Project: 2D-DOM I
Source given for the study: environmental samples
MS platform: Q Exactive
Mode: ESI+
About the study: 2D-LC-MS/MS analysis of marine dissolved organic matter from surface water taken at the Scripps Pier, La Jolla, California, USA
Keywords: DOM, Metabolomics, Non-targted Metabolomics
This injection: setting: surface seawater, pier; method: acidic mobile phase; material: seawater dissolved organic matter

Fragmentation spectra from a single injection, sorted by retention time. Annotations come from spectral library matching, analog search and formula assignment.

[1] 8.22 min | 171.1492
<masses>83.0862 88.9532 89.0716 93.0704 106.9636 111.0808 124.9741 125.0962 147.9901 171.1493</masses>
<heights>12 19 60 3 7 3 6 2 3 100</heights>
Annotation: Likely formula C9H18N2O ([M+H]+, ion C9H19N2O+). Confidence 0.94.
Fragment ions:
171.1493 = C9H19N2O+ precursor
125.0962 = C8H13O+ (loss of CH6N2)
111.0808 = C7H11O+ (loss of C2H8N2)
93.0704 = C7H9+ (loss of C2H10N2O)
89.0716 = C3H9N2O+ (loss of C6H10)
83.0862 = C6H11+ (loss of C3H8N2O)

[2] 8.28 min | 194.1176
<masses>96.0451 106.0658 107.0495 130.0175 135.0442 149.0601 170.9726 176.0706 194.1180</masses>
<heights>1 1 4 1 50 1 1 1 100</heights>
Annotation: Composition C11H16NO2+; not identified further. Confidence 0.99.
Fragment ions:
194.1180 = C11H16NO2+ precursor
135.0442 = C8H7O2+ (loss of C3H9N)
107.0495 = C7H7O+ (loss of C4H9NO)

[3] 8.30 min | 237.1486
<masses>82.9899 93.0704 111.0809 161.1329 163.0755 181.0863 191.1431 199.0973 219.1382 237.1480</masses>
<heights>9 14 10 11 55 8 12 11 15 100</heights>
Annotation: Composition C14H21O3+; not identified further. Confidence 1.00.
Fragment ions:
237.1480 = C14H21O3+ precursor
219.1382 = C14H19O2+ (loss of H2O)
191.1431 = C13H19O+ (loss of CH2O2)
181.0863 = C10H13O3+ (loss of C4H8)
163.0755 = C10H11O2+ (loss of C4H10O)
161.1329 = C12H17+ (loss of C2H4O3)
111.0809 = C7H11O+
93.0704 = C7H9+

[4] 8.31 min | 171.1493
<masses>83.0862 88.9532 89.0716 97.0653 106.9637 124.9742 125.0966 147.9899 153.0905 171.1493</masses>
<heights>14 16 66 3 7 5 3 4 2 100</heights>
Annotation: Likely formula C9H18N2O ([M+H]+, ion C9H19N2O+). Confidence 0.93.
Fragment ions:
171.1493 = C9H19N2O+ precursor
97.0653 = C6H9O+ (loss of C3H10N2)
89.0716 = C3H9N2O+ (loss of C6H10)
83.0862 = C6H11+ (loss of C3H8N2O)

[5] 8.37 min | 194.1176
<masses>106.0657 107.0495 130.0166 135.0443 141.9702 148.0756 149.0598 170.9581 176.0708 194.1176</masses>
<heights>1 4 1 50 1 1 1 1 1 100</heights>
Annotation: Composition C11H16NO2+; not identified further. Confidence 0.99.
Fragment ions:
194.1176 = C11H16NO2+ precursor
135.0443 = C8H7O2+ (loss of C3H9N)
107.0495 = C7H7O+ (loss of C4H9NO)

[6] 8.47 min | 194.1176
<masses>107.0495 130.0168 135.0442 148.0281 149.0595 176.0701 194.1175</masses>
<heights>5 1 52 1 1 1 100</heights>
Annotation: Composition C11H16NO2+; not identified further. Confidence 0.99.
Fragment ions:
194.1175 = C11H16NO2+ precursor
135.0442 = C8H7O2+ (loss of C3H9N)
107.0495 = C7H7O+ (loss of C4H9NO)

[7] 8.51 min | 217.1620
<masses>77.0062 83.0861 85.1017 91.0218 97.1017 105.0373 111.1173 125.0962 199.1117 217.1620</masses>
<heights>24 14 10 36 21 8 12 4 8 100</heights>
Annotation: Likely formula C12H24OS ([M+H]+, ion C12H25OS+). Confidence 0.94.
Fragment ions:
217.1620 = C12H25OS+ precursor
125.0962 = C8H13O+ (loss of C4H12S)
111.1173 = C8H15+
105.0373 = C4H9OS+
97.1017 = C7H13+
91.0218 = C3H7OS+
85.1017 = C6H13+
83.0861 = C6H11+
77.0062 = C2H5OS+

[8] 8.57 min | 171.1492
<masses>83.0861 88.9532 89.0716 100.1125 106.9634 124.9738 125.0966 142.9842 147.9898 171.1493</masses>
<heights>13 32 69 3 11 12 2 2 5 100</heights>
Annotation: Likely formula C9H18N2O ([M+H]+, ion C9H19N2O+). Confidence 0.93.
Fragment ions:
171.1493 = C9H19N2O+ precursor
100.1125 = C6H14N+ (loss of C3H5NO)
89.0716 = C3H9N2O+ (loss of C6H10)
83.0861 = C6H11+ (loss of C3H8N2O)
Structure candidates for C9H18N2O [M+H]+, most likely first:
2-amino-N-cyclohexylpropanamide, CC(N)C(=O)NC1CCCCC1 (0.14)
1-Cyclohexyl-3-ethylurea, CCNC(=O)NC1CCCCC1 (0.06)
something else (0.80)

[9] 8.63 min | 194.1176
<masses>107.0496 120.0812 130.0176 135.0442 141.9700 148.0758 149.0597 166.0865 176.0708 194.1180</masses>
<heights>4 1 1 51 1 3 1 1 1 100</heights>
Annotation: Composition C11H16NO2+; not identified further. Confidence 1.00.
Fragment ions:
194.1180 = C11H16NO2+ precursor
148.0758 = C9H10NO+ (loss of C2H6O)
135.0442 = C8H7O2+ (loss of C3H9N)
107.0496 = C7H7O+ (loss of C4H9NO)

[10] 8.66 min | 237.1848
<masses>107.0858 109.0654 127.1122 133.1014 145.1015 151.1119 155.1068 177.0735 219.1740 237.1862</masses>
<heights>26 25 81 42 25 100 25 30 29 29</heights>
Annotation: Likely formula C15H24O2 ([M+H]+, ion C15H25O2+). Confidence 0.92.
Fragment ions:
237.1862 = C15H25O2+ precursor
219.1740 = C15H23O+ (loss of H2O)
155.1068 = C9H15O2+ (loss of C6H10)
151.1119 = C10H15O+ (loss of C5H10O)
133.1014 = C10H13+
127.1122 = C8H15O+
109.0654 = C7H9O+
107.0858 = C8H11+

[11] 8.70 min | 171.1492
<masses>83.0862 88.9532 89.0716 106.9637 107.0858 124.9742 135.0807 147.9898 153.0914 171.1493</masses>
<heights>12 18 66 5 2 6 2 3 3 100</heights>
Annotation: Likely formula C9H18N2O ([M+H]+, ion C9H19N2O+). Confidence 0.93.
Fragment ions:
171.1493 = C9H19N2O+ precursor
89.0716 = C3H9N2O+ (loss of C6H10)
83.0862 = C6H11+ (loss of C3H8N2O)

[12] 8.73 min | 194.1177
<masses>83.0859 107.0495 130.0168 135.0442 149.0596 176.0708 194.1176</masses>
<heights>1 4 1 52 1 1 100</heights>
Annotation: Composition C11H16NO2+; not identified further. Confidence 0.99.
Fragment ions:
194.1176 = C11H16NO2+ precursor
135.0442 = C8H7O2+ (loss of C3H9N)
107.0495 = C7H7O+ (loss of C4H9NO)

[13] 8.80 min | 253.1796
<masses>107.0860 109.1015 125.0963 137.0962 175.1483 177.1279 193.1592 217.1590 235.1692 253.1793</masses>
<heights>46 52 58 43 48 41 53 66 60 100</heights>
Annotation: Likely formula C15H24O3 ([M+H]+, ion C15H25O3+). Confidence 0.82.
Fragment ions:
253.1793 = C15H25O3+ precursor
235.1692 = C15H23O2+ (loss of H2O)
217.1590 = C15H21O+ (loss of 2 H2O)
193.1592 = C13H21O+ (loss of C2H4O2)
177.1279 = C12H17O+ (loss of C3H8O2)
175.1483 = C13H19+ (loss of C2H6O3)
137.0962 = C9H13O+
125.0963 = C8H13O+
109.1015 = C8H13+
107.0860 = C8H11+

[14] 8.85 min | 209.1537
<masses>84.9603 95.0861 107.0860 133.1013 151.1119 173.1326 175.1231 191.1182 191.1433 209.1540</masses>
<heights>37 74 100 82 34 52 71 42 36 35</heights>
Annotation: Composition C13H21O2+; not identified further. Confidence 0.94.
Fragment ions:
209.1540 = C13H21O2+ precursor
191.1433 = C13H19O+ (loss of H2O)
173.1326 = C13H17+ (loss of 2 H2O)
151.1119 = C10H15O+ (loss of C3H6O)
133.1013 = C10H13+ (loss of C3H8O2)
107.0860 = C8H11+
95.0861 = C7H11+

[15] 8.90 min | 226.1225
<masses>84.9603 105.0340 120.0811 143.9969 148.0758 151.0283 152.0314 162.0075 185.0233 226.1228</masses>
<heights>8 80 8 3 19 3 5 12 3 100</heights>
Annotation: Likely formula C15H15NO ([M+H]+, ion C15H16NO+). Likely class: Benzene and substituted derivatives. Confidence 0.99.
Fragment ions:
226.1228 = C15H16NO+ precursor
148.0758 = C9H10NO+ (loss of C6H6)
120.0811 = C8H10N+
105.0340 = C7H5O+

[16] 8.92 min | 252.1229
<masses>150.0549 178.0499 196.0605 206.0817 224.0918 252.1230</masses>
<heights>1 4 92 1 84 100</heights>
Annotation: Composition C13H18NO4+; not identified further. Likely class: Pyridines and derivatives. Confidence 1.00.
Fragment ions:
252.1230 = C13H18NO4+ precursor
224.0918 = C11H14NO4+ (loss of C2H4)
196.0605 = C9H10NO4+ (loss of C4H8)

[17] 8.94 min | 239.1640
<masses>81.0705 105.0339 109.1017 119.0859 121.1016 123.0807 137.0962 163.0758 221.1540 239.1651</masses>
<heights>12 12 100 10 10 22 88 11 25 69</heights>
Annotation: Composition C14H23O3+; not identified further. Confidence 1.00.
Fragment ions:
239.1651 = C14H23O3+ precursor
221.1540 = C14H21O2+ (loss of H2O)
137.0962 = C9H13O+
123.0807 = C8H11O+
121.1016 = C9H13+
119.0859 = C9H11+
109.1017 = C8H13+
105.0339 = C7H5O+
81.0705 = C6H9+

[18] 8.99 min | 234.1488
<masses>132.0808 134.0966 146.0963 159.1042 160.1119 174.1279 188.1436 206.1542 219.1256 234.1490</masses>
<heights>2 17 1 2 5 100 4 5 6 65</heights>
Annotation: Composition C14H20NO2+; not identified further. Confidence 1.00.
Fragment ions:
234.1490 = C14H20NO2+ precursor
206.1542 = C13H20NO+ (loss of CO)
174.1279 = C12H16N+ (loss of C2H4O2)
160.1119 = C11H14N+ (loss of C3H6O2)
134.0966 = C9H12N+

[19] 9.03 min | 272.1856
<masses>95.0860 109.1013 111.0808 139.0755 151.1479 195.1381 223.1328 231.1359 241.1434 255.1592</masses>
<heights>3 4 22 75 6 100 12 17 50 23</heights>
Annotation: Composition C14H26NO4+; not identified further. Confidence 0.99.
Fragment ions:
255.1592 = C14H23O4+ (loss of NH3)
241.1434 = C13H21O4+ (loss of CH5N)
223.1328 = C13H19O3+ (loss of CH7NO)
195.1381 = C12H19O2+ (loss of C2H7NO2)
151.1479 = C11H19+
139.0755 = C8H11O2+
111.0808 = C7H11O+

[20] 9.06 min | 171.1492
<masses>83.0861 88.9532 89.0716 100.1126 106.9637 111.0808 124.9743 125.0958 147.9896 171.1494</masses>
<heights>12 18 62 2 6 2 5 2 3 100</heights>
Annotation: Likely formula C9H18N2O ([M+H]+, ion C9H19N2O+). Confidence 0.91.
Fragment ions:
171.1494 = C9H19N2O+ precursor
89.0716 = C3H9N2O+ (loss of C6H10)
83.0861 = C6H11+ (loss of C3H8N2O)
Structure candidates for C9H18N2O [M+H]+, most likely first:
2-amino-N-cyclohexylpropanamide, CC(N)C(=O)NC1CCCCC1 (0.06)
2-(methylamino)-N-(1-methylcyclopentyl)acetamide, CNCC(=O)NC1(C)CCCC1 (0.04)
1-Cyclohexyl-3-ethylurea, CCNC(=O)NC1CCCCC1 (0.04)
something else (0.86)

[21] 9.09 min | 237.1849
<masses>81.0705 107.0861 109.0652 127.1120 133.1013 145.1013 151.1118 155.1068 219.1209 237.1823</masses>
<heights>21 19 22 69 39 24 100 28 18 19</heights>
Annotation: Composition C15H25O2+; not identified further. Confidence 1.00.
Fragment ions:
155.1068 = C9H15O2+ (loss of C6H10)
151.1118 = C10H15O+ (loss of C5H10O)
133.1013 = C10H13+
127.1120 = C8H15O+
109.0652 = C7H9O+
107.0861 = C8H11+
81.0705 = C6H9+

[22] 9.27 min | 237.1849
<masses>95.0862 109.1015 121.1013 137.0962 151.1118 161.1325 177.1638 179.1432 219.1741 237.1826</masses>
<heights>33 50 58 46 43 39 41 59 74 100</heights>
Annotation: Composition C15H25O2+; not identified further. Likely class: Prenol lipids. Confidence 1.00.
Fragment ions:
237.1826 = C15H25O2+ precursor
219.1741 = C15H23O+ (loss of H2O)
179.1432 = C12H19O+ (loss of C3H6O)
177.1638 = C13H21+ (loss of C2H4O2)
161.1325 = C12H17+ (loss of C3H8O2)
151.1118 = C10H15O+ (loss of C5H10O)
137.0962 = C9H13O+
121.1013 = C9H13+
109.1015 = C8H13+
95.0862 = C7H11+

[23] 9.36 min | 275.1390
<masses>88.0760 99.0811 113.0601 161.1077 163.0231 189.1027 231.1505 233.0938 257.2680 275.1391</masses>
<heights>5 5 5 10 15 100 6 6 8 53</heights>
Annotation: Composition C15H19N2O3+; not identified further. Confidence 0.99.
Fragment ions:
275.1391 = C15H19N2O3+ precursor
231.1505 = C14H19N2O+ (loss of CO2)
189.1027 = C11H13N2O+ (loss of C4H6O2)
161.1077 = C10H13N2+
113.0601 = C6H9O2+
99.0811 = C6H11O+
88.0760 = C4H10NO+

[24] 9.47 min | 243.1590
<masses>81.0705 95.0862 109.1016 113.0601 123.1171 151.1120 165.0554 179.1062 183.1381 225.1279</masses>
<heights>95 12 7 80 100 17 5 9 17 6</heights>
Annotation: Likely formula C13H22O4 ([M+H]+, ion C13H23O4+). Confidence 0.98.
Fragment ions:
183.1381 = C11H19O2+ (loss of C2H4O2)
179.1062 = C11H15O2+ (loss of C2H8O2)
151.1120 = C10H15O+ (loss of C3H8O3)
123.1171 = C9H15+
113.0601 = C6H9O2+
109.1016 = C8H13+
95.0862 = C7H11+
81.0705 = C6H9+

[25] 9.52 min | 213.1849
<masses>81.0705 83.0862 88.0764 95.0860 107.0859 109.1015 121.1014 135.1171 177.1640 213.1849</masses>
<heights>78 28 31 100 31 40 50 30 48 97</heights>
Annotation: Likely formula C13H24O2 ([M+H]+, ion C13H25O2+). Confidence 0.90.
Fragment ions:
213.1849 = C13H25O2+ precursor
177.1640 = C13H21+ (loss of 2 H2O)
135.1171 = C10H15+ (loss of C3H10O2)
109.1015 = C8H13+
107.0859 = C8H11+
95.0860 = C7H11+
83.0862 = C6H11+
81.0705 = C6H9+

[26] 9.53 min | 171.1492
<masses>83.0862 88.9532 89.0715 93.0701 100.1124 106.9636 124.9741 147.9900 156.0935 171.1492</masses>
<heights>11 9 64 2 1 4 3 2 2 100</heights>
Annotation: Likely formula C9H18N2O ([M+H]+, ion C9H19N2O+). Confidence 0.92.
Fragment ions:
171.1492 = C9H19N2O+ precursor
89.0715 = C3H9N2O+ (loss of C6H10)
83.0862 = C6H11+ (loss of C3H8N2O)
Structure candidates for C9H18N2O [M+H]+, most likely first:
2-amino-N-cyclohexylpropanamide, CC(N)C(=O)NC1CCCCC1 (0.06)
2-(methylamino)-N-(1-methylcyclopentyl)acetamide, CNCC(=O)NC1(C)CCCC1 (0.04)
1-Cyclohexyl-3-ethylurea, CCNC(=O)NC1CCCCC1 (0.04)
something else (0.86)

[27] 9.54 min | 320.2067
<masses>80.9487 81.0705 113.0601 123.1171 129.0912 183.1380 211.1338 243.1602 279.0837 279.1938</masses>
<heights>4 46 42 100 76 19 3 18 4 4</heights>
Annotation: Likely formula C15H26O6 ([M+NH4]+, ion C15H30NO6+). Confidence 0.99.
Fragment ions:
243.1602 = C13H23O4+ (loss of C2H7NO2)
183.1380 = C11H19O2+
129.0912 = C7H13O2+
123.1171 = C9H15+
113.0601 = C6H9O2+
81.0705 = C6H9+

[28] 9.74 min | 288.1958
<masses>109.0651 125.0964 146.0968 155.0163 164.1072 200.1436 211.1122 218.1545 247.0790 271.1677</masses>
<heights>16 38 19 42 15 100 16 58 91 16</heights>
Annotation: Composition C18H26NO2+; not identified further. Confidence 0.99.
Fragment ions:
218.1545 = C14H20NO+ (loss of C4H6O)
211.1122 = C15H15O+ (loss of C3H11NO)
200.1436 = C14H18N+ (loss of C4H8O2)
164.1072 = C10H14NO+
146.0968 = C10H12N+
125.0964 = C8H13O+
109.0651 = C7H9O+

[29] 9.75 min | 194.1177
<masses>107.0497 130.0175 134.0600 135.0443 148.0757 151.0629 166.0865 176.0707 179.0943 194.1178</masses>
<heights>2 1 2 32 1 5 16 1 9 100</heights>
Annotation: Composition C11H16NO2+; not identified further. Confidence 1.00.
Fragment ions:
194.1178 = C11H16NO2+ precursor
179.0943 = C10H13NO2+•
166.0865 = C9H12NO2+ (loss of C2H4)
151.0629 = C8H9NO2+•
135.0443 = C8H7O2+ (loss of C3H9N)
134.0600 = C8H8NO+ (loss of C3H8O)
107.0497 = C7H7O+ (loss of C4H9NO)
Structure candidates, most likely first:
Ethyl 4-(dimethylamino)benzoate, CCOC(=O)c1ccc(N(C)C)cc1 as [M+H]+ (0.24)
2-ethoxy-4-[1-hydroxy-2-(methylamino)ethyl]phenol, CCOc1cc(C(O)CNC)ccc1O as [M+H-H2O]+ (0.07)
something else (0.69)

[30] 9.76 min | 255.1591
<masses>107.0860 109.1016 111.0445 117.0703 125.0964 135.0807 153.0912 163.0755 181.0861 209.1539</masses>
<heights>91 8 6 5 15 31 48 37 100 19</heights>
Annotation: Likely formula C14H22O4 ([M+H]+, ion C14H23O4+). Confidence 0.96.
Fragment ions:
209.1539 = C13H21O2+ (loss of CH2O2)
181.0861 = C10H13O3+ (loss of C4H10O)
153.0912 = C9H13O2+
135.0807 = C9H11O+
125.0964 = C8H13O+
117.0703 = C9H9+
111.0445 = C6H7O2+
109.1016 = C8H13+
107.0860 = C8H11+

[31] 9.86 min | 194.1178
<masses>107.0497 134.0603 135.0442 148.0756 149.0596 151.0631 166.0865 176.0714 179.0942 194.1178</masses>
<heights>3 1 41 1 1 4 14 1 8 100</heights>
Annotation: Composition C11H16NO2+; not identified further. Confidence 1.00.
Fragment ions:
194.1178 = C11H16NO2+ precursor
179.0942 = C10H13NO2+•
166.0865 = C9H12NO2+ (loss of C2H4)
135.0442 = C8H7O2+ (loss of C3H9N)
107.0497 = C7H7O+ (loss of C4H9NO)
Structure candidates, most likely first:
Ethyl 4-(dimethylamino)benzoate, CCOC(=O)c1ccc(N(C)C)cc1 as [M+H]+ (0.24)
2-ethoxy-4-[1-hydroxy-2-(methylamino)ethyl]phenol, CCOc1cc(C(O)CNC)ccc1O as [M+H-H2O]+ (0.07)
something else (0.69)

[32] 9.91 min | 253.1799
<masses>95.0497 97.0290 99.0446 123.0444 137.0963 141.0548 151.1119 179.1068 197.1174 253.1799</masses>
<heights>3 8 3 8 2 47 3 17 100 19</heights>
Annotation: Likely formula C15H24O3 ([M+H]+, ion C15H25O3+). Confidence 0.94.
Fragment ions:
253.1799 = C15H25O3+ precursor
197.1174 = C11H17O3+ (loss of C4H8)
179.1068 = C11H15O2+ (loss of C4H10O)
141.0548 = C7H9O3+
123.0444 = C7H7O2+
97.0290 = C5H5O2+
Structure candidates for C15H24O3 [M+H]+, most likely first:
5,7-ditert-butyl-8-oxabicyclo[3.2.1]octane-3,6-dione, CC(C)(C)C1C(=O)C2(C(C)(C)C)CC(=O)CC1O2 (0.09)
CC(C)(C)CC(=O)C=CC=CC(=O)OC(C)(C)C (in silico) (0.04)
something else (0.87)

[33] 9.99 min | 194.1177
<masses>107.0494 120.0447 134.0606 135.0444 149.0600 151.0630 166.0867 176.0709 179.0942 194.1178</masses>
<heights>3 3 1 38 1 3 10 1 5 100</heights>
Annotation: Composition C11H16NO2+; not identified further. Confidence 1.00.
Fragment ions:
194.1178 = C11H16NO2+ precursor
179.0942 = C10H13NO2+•
166.0867 = C9H12NO2+ (loss of C2H4)
135.0444 = C8H7O2+ (loss of C3H9N)
120.0447 = C7H6NO+ (loss of C4H10O)
107.0494 = C7H7O+ (loss of C4H9NO)
Structure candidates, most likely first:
Ethyl 4-(dimethylamino)benzoate, CCOC(=O)c1ccc(N(C)C)cc1 as [M+H]+ (0.24)
2-ethoxy-4-[1-hydroxy-2-(methylamino)ethyl]phenol, CCOc1cc(C(O)CNC)ccc1O as [M+H-H2O]+ (0.07)
something else (0.69)

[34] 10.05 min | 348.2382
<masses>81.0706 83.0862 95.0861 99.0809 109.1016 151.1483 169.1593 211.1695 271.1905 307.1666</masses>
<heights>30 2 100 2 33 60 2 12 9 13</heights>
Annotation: Likely formula C17H30O6 ([M+NH4]+, ion C17H34NO6+). Confidence 0.99.
Fragment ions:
271.1905 = C15H27O4+ (loss of C2H7NO2)
211.1695 = C13H23O2+
151.1483 = C11H19+
109.1016 = C8H13+
95.0861 = C7H11+
81.0706 = C6H9+
Structure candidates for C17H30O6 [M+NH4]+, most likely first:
(3,7-diacetyloxy-2,8-dimethylnonan-5-yl) acetate, CC(=O)OC(CC(OC(C)=O)C(C)C)CC(OC(C)=O)C(C)C (0.11)
2,2-bis(acetyloxymethyl)nonyl acetate, CCCCCCCC(COC(C)=O)(COC(C)=O)COC(C)=O (0.04)
something else (0.85)

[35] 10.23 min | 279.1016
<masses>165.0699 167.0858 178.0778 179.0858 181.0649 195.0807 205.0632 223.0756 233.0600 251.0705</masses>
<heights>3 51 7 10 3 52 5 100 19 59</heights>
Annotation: Composition C18H15O3+; not identified further. Confidence 1.00.
Fragment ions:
251.0705 = C16H11O3+ (loss of C2H4)
233.0600 = C16H9O2+ (loss of C2H6O)
223.0756 = C15H11O2+ (loss of C3H4O)
195.0807 = C14H11O+ (loss of C4H4O2)
179.0858 = C14H11+
167.0858 = C13H11+

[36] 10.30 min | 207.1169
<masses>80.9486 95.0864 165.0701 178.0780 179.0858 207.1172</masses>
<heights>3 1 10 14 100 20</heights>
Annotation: Composition C16H15+; not identified further. Confidence 0.99.
Fragment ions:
207.1172 = C16H15+ precursor
179.0858 = C14H11+ (loss of C2H4)
178.0780 = C14H10+•
165.0701 = C13H9+ (loss of C3H6)

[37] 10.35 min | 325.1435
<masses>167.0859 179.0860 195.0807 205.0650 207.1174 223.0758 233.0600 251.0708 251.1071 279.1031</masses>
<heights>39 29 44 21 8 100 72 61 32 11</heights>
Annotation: Composition C20H21O4+; not identified further. Confidence 0.99.
Fragment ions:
279.1031 = C18H15O3+ (loss of C2H6O)
251.1071 = C17H15O2+ (loss of C3H6O2)
251.0708 = C16H11O3+ (loss of C4H10O)
223.0758 = C15H11O2+
207.1174 = C16H15+
205.0650 = C15H9O+
195.0807 = C14H11O+
179.0860 = C14H11+
167.0859 = C13H11+

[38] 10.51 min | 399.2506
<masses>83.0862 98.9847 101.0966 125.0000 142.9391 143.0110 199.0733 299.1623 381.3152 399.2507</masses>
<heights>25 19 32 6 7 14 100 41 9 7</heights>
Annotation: [M+H]+ of C18H39O7P. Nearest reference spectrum Tri(butoxyethyl)phosphate, CCCCOCCOP(=O)(OCCOCCCC)OCCOCCCC; the fit is partial, so an isomer is as likely.
Fragment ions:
399.2507 = C18H40O7P+ precursor
299.1623 = C12H28O6P+
199.0733 = C6H16O5P+
143.0110 = C2H8O5P+
125.0000 = C2H6O4P+
101.0966 = C6H13O+
98.9847 = H4O4P+
83.0862 = C6H11+
